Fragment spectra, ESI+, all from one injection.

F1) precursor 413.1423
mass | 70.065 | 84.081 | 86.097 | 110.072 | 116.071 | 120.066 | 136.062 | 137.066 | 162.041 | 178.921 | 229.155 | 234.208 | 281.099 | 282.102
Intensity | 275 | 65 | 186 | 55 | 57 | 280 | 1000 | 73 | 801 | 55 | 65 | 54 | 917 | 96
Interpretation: Formula C15H20N6O8, ion [M+H]+. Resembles N6-Threonylcarbamoyladenosine (O1C(CO)C(O)C(O)C1n1cnc2c(NC(=O)NC(C(=O)O)C(C)O)ncnc21) but not peak for peak; possibly an isomer. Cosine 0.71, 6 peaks. Eluted at 2.1 min.
Assigned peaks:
  120.066: C4H10NO3+
  136.062: C5H6N5+
  162.041: C6H4N5O+
  281.099: C10H13N6O4+ (C5H8O4 lost)

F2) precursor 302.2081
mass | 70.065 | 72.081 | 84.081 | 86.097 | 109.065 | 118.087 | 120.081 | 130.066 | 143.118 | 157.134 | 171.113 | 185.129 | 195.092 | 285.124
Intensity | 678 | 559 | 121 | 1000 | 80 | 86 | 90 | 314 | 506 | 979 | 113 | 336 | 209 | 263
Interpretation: Likely formula C14H27N3O4 ([M+H]+, ion C14H28N3O4+). Eluted at 2.2 min.
Assigned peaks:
  70.065: C4H8N+
  72.081: C4H10N+
  84.081: C5H10N+
  86.097: C5H12N+
  109.065: C7H9O+ (C7H19N3O3 lost)
  118.087: C5H12NO2+ (C9H16N2O2 lost)
  120.081: C8H10N+ (C6H18N2O4 lost)
  130.066: C9H8N+ (C5H20N2O4 lost)
  143.118: C7H15N2O+ (C7H13NO3 lost)
  157.134: C8H17N2O+ (C6H11NO3 lost)
  171.113: C8H15N2O2+ (C6H13NO2 lost)
  185.129: C9H17N2O2+ (C5H11NO2 lost)

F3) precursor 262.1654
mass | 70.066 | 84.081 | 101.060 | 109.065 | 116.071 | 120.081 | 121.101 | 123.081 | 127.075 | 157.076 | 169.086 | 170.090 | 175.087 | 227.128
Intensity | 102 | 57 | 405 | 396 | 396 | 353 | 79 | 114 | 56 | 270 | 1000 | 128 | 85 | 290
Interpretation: Composition C12H24NO5+; not identified further. Eluted at 2.2 min.
Assigned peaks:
  101.060: C5H9O2+ (C7H15NO3 lost)
  109.065: C7H9O+ (C5H15NO4 lost)
  121.101: C9H13+ (C3H11NO5 lost)
  123.081: C8H11O+ (C4H13NO4 lost)
  127.075: C7H11O2+ (C5H13NO3 lost)
  169.086: C9H13O3+ (C3H11NO2 lost)
  227.128: C12H19O4+ (H2O + NH3 lost)

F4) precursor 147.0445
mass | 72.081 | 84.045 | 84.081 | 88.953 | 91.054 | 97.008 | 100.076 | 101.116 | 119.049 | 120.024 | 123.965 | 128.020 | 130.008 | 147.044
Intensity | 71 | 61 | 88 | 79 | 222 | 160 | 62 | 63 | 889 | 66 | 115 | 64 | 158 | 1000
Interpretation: Composition C9H7O2+; not identified further. Eluted at 2.2 min.
Assigned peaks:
  91.054: C7H7+ (C2O2 lost)
  119.049: C8H7O+ (CO lost)
  147.044: precursor

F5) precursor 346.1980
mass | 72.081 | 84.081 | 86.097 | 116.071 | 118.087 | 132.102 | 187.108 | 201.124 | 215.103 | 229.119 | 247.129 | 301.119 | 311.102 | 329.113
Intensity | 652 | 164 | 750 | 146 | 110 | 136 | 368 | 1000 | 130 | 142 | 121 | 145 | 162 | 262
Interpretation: Likely formula C15H27N3O6 ([M+H]+, ion C15H28N3O6+). Eluted at 2.3 min.
Assigned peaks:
  72.081: C4H10N+
  84.081: C5H10N+
  86.097: C5H12N+
  116.071: C5H10NO2+
  118.087: C5H12NO2+
  132.102: C6H14NO2+
  187.108: C8H15N2O3+ (C7H13NO3 lost)
  201.124: C9H17N2O3+ (C6H11NO3 lost)
  215.103: C9H15N2O4+ (C6H13NO2 lost)
  229.119: C10H17N2O4+ (C5H11NO2 lost)
  247.129: C10H19N2O5+ (C5H9NO lost)

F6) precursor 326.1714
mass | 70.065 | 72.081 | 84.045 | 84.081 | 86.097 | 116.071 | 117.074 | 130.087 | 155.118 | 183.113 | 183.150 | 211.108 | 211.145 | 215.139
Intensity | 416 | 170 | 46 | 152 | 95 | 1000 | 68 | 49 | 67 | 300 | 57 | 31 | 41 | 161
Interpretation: Composition C15H24N3O5+; not identified further. Eluted at 2.3 min.
Candidates, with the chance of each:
  Glu-Val-Pro, CC(C)C(NC(=O)C(N)CCC(=O)O)C(=O)N1CCCC1C(=O)O as [M+H-H2O]+, p=0.10
  CC(C)C(NC(=O)C1CCC(=O)N1)C(=O)N1CCCC1C(=O)O as [M+H]+ (in silico), p=0.07
  none of these, p=0.83
Assigned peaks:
  70.065: C4H8N+
  72.081: C4H10N+
  84.045: C4H6NO+
  84.081: C5H10N+
  86.097: C5H12N+
  116.071: C5H10NO2+
  130.087: C6H12NO2+ (C9H12N2O3 lost)
  155.118: C8H15N2O+ (C7H9NO4 lost)
  183.113: C9H15N2O2+ (C6H9NO3 lost)
  183.150: C10H19N2O+ (C5H5NO4 lost)
  211.145: C11H19N2O2+ (C4H5NO3 lost)
  215.139: C10H19N2O3+ (C5H5NO2 lost)

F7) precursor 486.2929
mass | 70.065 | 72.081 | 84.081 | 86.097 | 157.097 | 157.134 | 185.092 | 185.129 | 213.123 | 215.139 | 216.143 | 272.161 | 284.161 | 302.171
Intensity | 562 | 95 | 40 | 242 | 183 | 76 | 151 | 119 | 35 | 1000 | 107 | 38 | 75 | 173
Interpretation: Likely formula C22H39N5O7 ([M+H]+, ion C22H40N5O7+). Likely class: Polypeptides. Eluted at 2.3 min.
Candidates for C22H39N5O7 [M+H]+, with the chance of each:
  CC(C)CC(NC(=O)C(C)N)C(=O)NC(CO)C(=O)N1CCCC1C(=O)NC(C(=O)O)C(C)C (in silico), p=0.06
  CC(C)CC(N)C(=O)NC(C)C(=O)NC(CO)C(=O)N1CCCC1C(=O)NC(C(=O)O)C(C)C (in silico), p=0.06
  none of these, p=0.88
Assigned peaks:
  70.065: C4H8N+
  72.081: C4H10N+
  86.097: C5H12N+
  157.097: C7H13N2O2+
  157.134: C8H17N2O+
  185.092: C8H13N2O3+
  185.129: C9H17N2O2+
  215.139: C10H19N2O3+
  284.161: C13H22N3O4+
  302.171: C13H24N3O5+ (C9H16N2O2 lost)

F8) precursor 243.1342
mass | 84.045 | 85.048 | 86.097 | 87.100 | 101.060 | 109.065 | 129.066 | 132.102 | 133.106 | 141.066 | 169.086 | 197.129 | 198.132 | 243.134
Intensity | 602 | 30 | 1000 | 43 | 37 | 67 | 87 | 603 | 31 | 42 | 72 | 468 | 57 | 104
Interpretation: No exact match. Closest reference: Pyroglutamylvaline, CC(C)C(NC(=O)C1CCC(=O)N1)C(=O)O ([M+H]+ 229.1183), shifted by +14.0157 (+CH2). 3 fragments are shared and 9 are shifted. Likely C11H18N2O4, observed as [M+H]+. Reads as one more CH2 (methylated form or homolog). The scaffold is a hypothesis. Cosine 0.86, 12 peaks. Eluted at 2.4 min.
Assigned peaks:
  84.045: C4H6NO+ (C7H13NO3 lost)
  86.097: C5H12N+ (C6H7NO4 lost)
  129.066: C5H9N2O2+ (C6H10O2 lost)
  132.102: C6H14NO2+ (C5H5NO2 lost)
  197.129: C10H17N2O2+ (CH2O2 lost)
  243.134: precursor

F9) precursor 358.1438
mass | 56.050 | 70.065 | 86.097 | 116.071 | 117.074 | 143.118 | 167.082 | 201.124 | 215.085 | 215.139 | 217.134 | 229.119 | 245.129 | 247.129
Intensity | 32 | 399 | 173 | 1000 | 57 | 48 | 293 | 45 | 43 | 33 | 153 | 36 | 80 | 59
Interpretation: Likely formula C15H23N3O5S ([M+H]+, ion C15H24N3O5S+). Eluted at 2.4 min.
Candidates, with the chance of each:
  CSCCC(NC(=O)C1CCC(=O)N1)C(=O)N1CCCC1C(=O)O as [M+H]+ (in silico), p=0.20
  Glu-Met-Pro, CSCCC(NC(=O)C(N)CCC(=O)O)C(=O)N1CCCC1C(=O)O as [M+H-H2O]+, p=0.05
  none of these, p=0.75
Assigned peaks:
  70.065: C4H8N+
  86.097: C5H12N+
  116.071: C5H10NO2+
  143.118: C7H15N2O+
  167.082: C8H11N2O2+ (C7H13NO3S lost)
  201.124: C9H17N2O3+ (C6H7NO2S lost)
  215.085: C9H15N2O2S+ (C6H9NO3 lost)
  217.134: C13H17N2O+ (C2H7NO4S lost)
  245.129: C14H17N2O2+ (CH7NO3S lost)
  247.129: C10H19N2O5+ (C5H5NS lost)

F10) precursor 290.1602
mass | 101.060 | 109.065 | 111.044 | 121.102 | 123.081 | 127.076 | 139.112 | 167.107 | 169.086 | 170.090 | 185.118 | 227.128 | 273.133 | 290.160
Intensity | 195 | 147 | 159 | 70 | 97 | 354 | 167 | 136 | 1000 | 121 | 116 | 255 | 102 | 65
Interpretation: Composition C13H24NO6+; not identified further. Eluted at 2.4 min.
Assigned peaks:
  101.060: C5H9O2+ (C8H15NO4 lost)
  109.065: C7H9O+ (C6H15NO5 lost)
  111.044: C6H7O2+ (C7H17NO4 lost)
  121.102: C9H13+ (C4H11NO6 lost)
  123.081: C8H11O+ (C5H13NO5 lost)
  127.076: C7H11O2+ (C6H13NO4 lost)
  139.112: C9H15O+ (C4H9NO5 lost)
  167.107: C10H15O2+ (C3H9NO4 lost)
  169.086: C9H13O3+ (C4H11NO3 lost)
  185.118: C10H17O3+ (C3H7NO3 lost)
  227.128: C12H19O4+ (CH5NO2 lost)
  273.133: C13H21O6+ (NH3 lost)
  290.160: precursor

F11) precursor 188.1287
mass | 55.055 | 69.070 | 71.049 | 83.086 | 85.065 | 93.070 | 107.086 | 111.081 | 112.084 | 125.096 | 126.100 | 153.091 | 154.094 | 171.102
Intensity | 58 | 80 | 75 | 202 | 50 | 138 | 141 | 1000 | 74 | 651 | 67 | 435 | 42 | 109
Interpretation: Composition C9H18NO3+; not identified further. Likely class: Lactones. Eluted at 2.4 min.
Assigned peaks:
  55.055: C4H7+ (C5H11NO3 lost)
  69.070: C5H9+ (C4H9NO3 lost)
  71.049: C4H7O+ (C5H11NO2 lost)
  83.086: C6H11+ (C3H7NO3 lost)
  85.065: C5H9O+ (C4H9NO2 lost)
  93.070: C7H9+ (C2H9NO3 lost)
  107.086: C8H11+ (CH7NO3 lost)
  111.081: C7H11O+ (C2H7NO2 lost)
  125.096: C8H13O+ (CH5NO2 lost)
  153.091: C9H13O2+ (H2O + NH3 lost)
  171.102: C9H15O3+ (NH3 lost)

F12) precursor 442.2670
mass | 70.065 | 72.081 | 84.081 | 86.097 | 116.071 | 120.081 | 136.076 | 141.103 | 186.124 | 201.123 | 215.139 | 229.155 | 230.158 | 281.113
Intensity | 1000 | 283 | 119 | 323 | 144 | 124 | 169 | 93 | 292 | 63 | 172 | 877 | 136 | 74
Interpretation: Likely formula C20H35N5O6 ([M+H]+, ion C20H36N5O6+). Eluted at 2.4 min.
Candidates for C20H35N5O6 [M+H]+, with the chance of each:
  CCC(C)C(NC(=O)C1CCCN1C(=O)C(NC(=O)C(N)CC(N)=O)C(C)C)C(=O)O (in silico), p=0.10
  CC(C)CC(NC(=O)C1CCCN1C(=O)C(NC(=O)C(N)CC(N)=O)C(C)C)C(=O)O (in silico), p=0.05
  none of these, p=0.85
Assigned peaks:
  70.065: C4H8N+
  72.081: C4H10N+
  84.081: C5H10N+
  86.097: C5H12N+
  116.071: C5H10NO2+
  120.081: C8H10N+
  136.076: C8H10NO+
  141.103: C7H13N2O+
  186.124: C8H16N3O2+
  201.123: C9H17N2O3+
  215.139: C10H19N2O3+
  229.155: C11H21N2O3+
  281.113: C13H17N2O5+ (C7H19N3O lost)

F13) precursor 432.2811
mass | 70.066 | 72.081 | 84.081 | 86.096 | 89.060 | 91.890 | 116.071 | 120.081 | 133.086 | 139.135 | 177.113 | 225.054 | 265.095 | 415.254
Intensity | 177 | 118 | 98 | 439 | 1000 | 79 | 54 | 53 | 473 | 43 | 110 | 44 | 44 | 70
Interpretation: Composition C18H42NO10+; not identified further. Likely class: Organooxygen compounds. Eluted at 2.5 min.
Assigned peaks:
  89.060: C4H9O2+
  133.086: C6H13O3+
  177.113: C8H17O4+
  415.254: C18H39O10+ (NH3 lost)

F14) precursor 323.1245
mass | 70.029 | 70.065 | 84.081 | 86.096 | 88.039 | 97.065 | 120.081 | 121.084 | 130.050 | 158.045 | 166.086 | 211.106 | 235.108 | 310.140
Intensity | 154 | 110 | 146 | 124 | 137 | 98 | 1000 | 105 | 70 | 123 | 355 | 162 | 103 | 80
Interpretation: Likely formula C15H18N2O6 ([M+H]+, ion C15H19N2O6+). Eluted at 2.5 min.
Candidates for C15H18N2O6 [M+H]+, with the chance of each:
  CC(=O)NC(CC(=O)O)C(=O)NC(Cc1ccccc1)C(=O)O (in silico), p=0.21
  none of these, p=0.79
Assigned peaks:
  70.029: C3H4NO+
  70.065: C4H8N+
  84.081: C5H10N+
  86.096: C5H12N+
  88.039: C3H6NO2+
  97.065: C6H9O+
  120.081: C8H10N+
  130.050: C5H8NO3+ (C10H11NO3 lost)
  158.045: C6H8NO4+ (C9H11NO2 lost)
  166.086: C9H12NO2+ (C6H7NO4 lost)
  235.108: C12H15N2O3+ (C3H4O3 lost)

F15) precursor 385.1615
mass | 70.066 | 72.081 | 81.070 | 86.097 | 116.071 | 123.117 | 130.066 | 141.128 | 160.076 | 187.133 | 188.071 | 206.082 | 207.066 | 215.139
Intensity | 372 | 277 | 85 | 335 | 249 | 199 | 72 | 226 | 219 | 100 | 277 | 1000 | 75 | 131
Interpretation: Likely formula C17H21NO8 ([M+NH4]+, ion C17H25N2O8+). Eluted at 2.5 min.
Assigned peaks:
  70.066: C4H8N+
  72.081: C4H10N+
  81.070: C6H9+
  86.097: C5H12N+
  116.071: C5H10NO2+
  123.117: C9H15+
  130.066: C9H8N+
  141.128: C9H17O+
  160.076: C10H10NO+
  187.133: C10H19O3+ (C7H6N2O5 lost)
  188.071: C11H10NO2+ (C6H15NO6 lost)
  206.082: C11H12NO3+ (C6H13NO5 lost)
  207.066: C11H11O4+ (C6H14N2O4 lost)
  215.139: C10H19N2O3+ (C7H6O5 lost)

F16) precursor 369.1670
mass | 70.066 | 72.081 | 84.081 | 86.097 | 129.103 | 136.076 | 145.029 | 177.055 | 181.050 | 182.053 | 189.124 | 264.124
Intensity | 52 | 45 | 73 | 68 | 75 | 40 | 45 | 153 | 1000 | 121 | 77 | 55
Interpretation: Likely formula C17H24N2O7 ([M+H]+, ion C17H25N2O7+). Eluted at 2.5 min.
Candidates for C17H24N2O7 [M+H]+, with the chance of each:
  COc1cc(C(=O)NCCCCC(NC(C)=O)C(=O)O)cc(OC)c1O (in silico), p=0.21
  none of these, p=0.79
Assigned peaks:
  70.066: C4H8N+
  72.081: C4H10N+
  84.081: C5H10N+
  86.097: C5H12N+
  129.103: C6H13N2O+
  136.076: C8H10NO+
  145.029: C9H5O2+
  177.055: C10H9O3+ (C7H16N2O4 lost)
  181.050: C9H9O4+ (C8H16N2O3 lost)
  189.124: C8H17N2O3+ (C9H8O4 lost)
  264.124: C14H18NO4+ (C3H7NO3 lost)

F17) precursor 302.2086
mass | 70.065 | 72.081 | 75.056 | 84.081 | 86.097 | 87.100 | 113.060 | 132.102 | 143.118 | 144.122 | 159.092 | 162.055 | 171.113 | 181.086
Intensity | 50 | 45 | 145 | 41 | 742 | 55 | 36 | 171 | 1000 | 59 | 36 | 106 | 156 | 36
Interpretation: Likely formula C14H27N3O4 ([M+H]+, ion C14H28N3O4+). Eluted at 2.6 min.
Candidates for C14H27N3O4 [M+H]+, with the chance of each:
  Gly-Ile-Ile, CCC(C)C(NC(=O)C(NC(=O)CN)C(C)CC)C(=O)O, p=0.17
  Gly-Leu-Ile, CCC(C)C(NC(=O)C(CC(C)C)NC(=O)CN)C(=O)O, p=0.05
  Gly-Ile-Leu, CCC(C)C(NC(=O)CN)C(=O)NC(CC(C)C)C(=O)O, p=0.04
  none of these, p=0.74
Assigned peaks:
  70.065: C4H8N+
  72.081: C4H10N+
  75.056: C2H7N2O+
  84.081: C5H10N+
  86.097: C5H12N+
  132.102: C6H14NO2+ (C8H14N2O2 lost)
  143.118: C7H15N2O+ (C7H13NO3 lost)
  162.055: C9H8NO2+ (C5H20N2O2 lost)
  171.113: C8H15N2O2+ (C6H13NO2 lost)

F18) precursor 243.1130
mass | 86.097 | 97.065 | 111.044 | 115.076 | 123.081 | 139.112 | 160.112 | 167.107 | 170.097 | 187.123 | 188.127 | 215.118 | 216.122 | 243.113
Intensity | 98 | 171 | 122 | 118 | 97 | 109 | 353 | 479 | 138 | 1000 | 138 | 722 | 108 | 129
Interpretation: Ion formula probably C14H15N2O2+. Eluted at 2.6 min.
Assigned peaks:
  97.065: C6H9O+ (C8H6N2O lost)
  111.044: C6H7O2+ (C8H8N2 lost)
  115.076: C6H11O2+ (C8H4N2 lost)
  123.081: C8H11O+ (C6H4N2O lost)
  160.112: C11H14N+ (C3HNO2 lost)
  170.097: C12H12N+ (C2H3NO2 lost)
  187.123: C12H15N2+ (C2O2 lost)
  215.118: C13H15N2O+ (CO lost)
  243.113: precursor

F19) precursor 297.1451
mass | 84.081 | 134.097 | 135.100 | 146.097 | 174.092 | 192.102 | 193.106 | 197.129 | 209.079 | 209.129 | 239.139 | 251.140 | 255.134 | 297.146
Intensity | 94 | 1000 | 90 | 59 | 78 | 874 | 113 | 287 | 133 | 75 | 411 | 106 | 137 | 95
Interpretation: Likely formula C14H20N2O5 ([M+H]+, ion C14H21N2O5+). Eluted at 2.6 min.
Candidates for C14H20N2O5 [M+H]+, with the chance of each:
  CC(=O)NC(CCCCn1cccc1C(=O)CO)C(=O)O (in silico), p=0.11
  CC(=O)NC(CCCCn1c(C=O)ccc1CO)C(=O)O (in silico), p=0.03
  none of these, p=0.86
Assigned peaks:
  84.081: C5H10N+
  134.097: C9H12N+ (C5H9NO5 lost)
  146.097: C10H12N+ (C4H9NO5 lost)
  174.092: C11H12NO+ (C3H9NO4 lost)
  192.102: C11H14NO2+ (C3H7NO3 lost)
  197.129: C10H17N2O2+ (C4H4O3 lost)
  209.129: C11H17N2O2+ (C3H4O3 lost)
  239.139: C12H19N2O3+ (C2H2O2 lost)
  251.140: C13H19N2O3+ (CH2O2 lost)
  255.134: C12H19N2O4+ (C2H2O lost)
  297.146: precursor

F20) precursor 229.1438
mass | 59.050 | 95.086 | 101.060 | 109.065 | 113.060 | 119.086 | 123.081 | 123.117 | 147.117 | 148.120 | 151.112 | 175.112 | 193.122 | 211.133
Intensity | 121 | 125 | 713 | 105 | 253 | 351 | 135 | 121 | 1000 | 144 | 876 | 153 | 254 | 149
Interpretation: Likely formula C12H20O4 ([M+H]+, ion C12H21O4+). Eluted at 2.7 min.
Assigned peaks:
  59.050: C3H7O+ (C9H14O3 lost)
  95.086: C7H11+ (C5H10O4 lost)
  101.060: C5H9O2+ (C7H12O2 lost)
  109.065: C7H9O+ (C5H12O3 lost)
  113.060: C6H9O2+ (C6H12O2 lost)
  119.086: C9H11+ (C3H10O4 lost)
  123.081: C8H11O+ (C4H10O3 lost)
  123.117: C9H15+ (C3H6O4 lost)
  147.117: C11H15+ (CH6O4 lost)
  151.112: C10H15O+ (C2H6O3 lost)
  175.112: C12H15O+ (3 H2O lost)
  193.122: C12H17O2+ (2 H2O lost)
  211.133: C12H19O3+ (H2O lost)

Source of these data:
Organism or sample type: Mus musculus
Acquired on: Q Exactive
Sample metadata: treatment: mono-colonized with Lachnospiraceae sp; material: feces
Dataset: Mono-Colonized GF Reporter Mice
Keywords: Germ-free, Mouse
Accession: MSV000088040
